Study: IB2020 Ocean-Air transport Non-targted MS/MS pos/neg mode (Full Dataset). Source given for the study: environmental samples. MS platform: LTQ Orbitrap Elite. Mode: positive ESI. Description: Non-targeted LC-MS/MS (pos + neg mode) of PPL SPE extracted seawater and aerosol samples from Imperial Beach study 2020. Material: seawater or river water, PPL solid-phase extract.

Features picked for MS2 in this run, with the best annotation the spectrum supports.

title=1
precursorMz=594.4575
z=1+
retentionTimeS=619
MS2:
{133.0853, 10000}
{89.0591, 7686}
{283.1740, 6177} = C12H27O7+
{245.2254, 5649} = C18H29+
{263.2357, 4724} = C18H31O+
{177.1114, 3052}
{239.1478, 1058} = C10H23O6+
{161.1315, 923} = C12H17+
{97.1005, 910} = C7H13+
{123.1161, 874} = C9H15+
$$$$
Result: Ion C31H64NO9+, likely [M+NH4]+ of C31H60O9; structure open.

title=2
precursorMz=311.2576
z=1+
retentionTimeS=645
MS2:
{95.0848, 10000} = C7H11+
{135.1161, 9726} = C10H15+
{279.2306, 9226} = C18H31O2+ loss of CH4O
{109.1004, 8816} = C8H13+
{81.0693, 7547} = C6H9+
{153.1266, 7222} = C10H17O+
{149.1317, 6825} = C11H17+
{97.1005, 6580} = C7H13+
{247.2409, 6396} = C18H31+ loss of CH2O2 + H2O
{121.1004, 6325} = C9H13+
$$$$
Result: The ion is C19H35O3+.

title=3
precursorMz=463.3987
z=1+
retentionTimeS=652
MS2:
{71.0850, 10000} = C5H11+
{85.1005, 8560} = C6H13+
{57.0701, 4272} = C4H9+
{89.0590, 3320}
{111.1163, 2651} = C8H15+
{103.0746, 2607} = C5H11O2+
{97.1004, 2499} = C7H13+
{147.1010, 2163} = C7H15O3+
{69.0699, 1360} = C5H9+
{87.0801, 1281} = C5H11O+
$$$$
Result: The ion is C26H55O6+. This ion alone may not settle the call.

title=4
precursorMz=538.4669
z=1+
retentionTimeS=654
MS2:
{71.0850, 10000} = C5H11+
{85.1005, 9712} = C6H13+
{57.0694, 4214} = C4H9+
{89.0591, 4009}
{111.1161, 3145} = C8H15+
{125.1318, 3000} = C9H17+
{103.0747, 2527} = C5H11O2+
{97.1004, 2051} = C7H13+
{147.1006, 1855} = C7H15O3+
{99.1163, 1633} = C7H15+
$$$$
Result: Ion C29H64NO7+, likely [M+NH4]+ of C29H60O7; structure open. Class: Organooxygen compounds.
Candidates for C29H60O7 [M+NH4]+, with the chance of each: CCCCCCCCCCCCCOCC(C)OCC(C)OCC(C)OCC(C)OCCOCCO 0.25; CCCCCCCCCCCCCCOCC(C)OCC(C)OCC(C)OCCOCCOCCO 0.04; CCCCCCCCCCCCCCCOCC(C)OCC(C)OCCOCCOCCOCCO 0.03; not listed 0.68

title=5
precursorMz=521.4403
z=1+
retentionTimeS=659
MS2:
{85.1005, 10000} = C6H13+
{71.0849, 9434} = C5H11+
{57.0700, 4460} = C4H9+
{89.0590, 3201}
{111.1160, 3135} = C8H15+
{103.0746, 2849} = C5H11O2+
{97.1004, 1831} = C7H13+
{69.0693, 1594} = C5H9+
{59.0486, 1592} = C3H7O+
{147.1006, 1426} = C7H15O3+
$$$$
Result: Best ion formula, uncertain: C29H61O7+.

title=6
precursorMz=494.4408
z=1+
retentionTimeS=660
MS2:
{71.0850, 10000} = C5H11+
{85.1005, 9624} = C6H13+
{57.0694, 4414} = C4H9+
{111.1161, 3457} = C8H15+
{125.1316, 2827} = C9H17+
{103.0747, 2744} = C5H11O2+
{97.1004, 1874} = C7H13+
{59.0487, 1730} = C3H7O+
{99.1161, 1456} = C7H15+
{69.0693, 1370} = C5H9+
$$$$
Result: Ion C27H60NO6+, likely [M+NH4]+ of C27H56O6; structure open. Class: Organooxygen compounds.
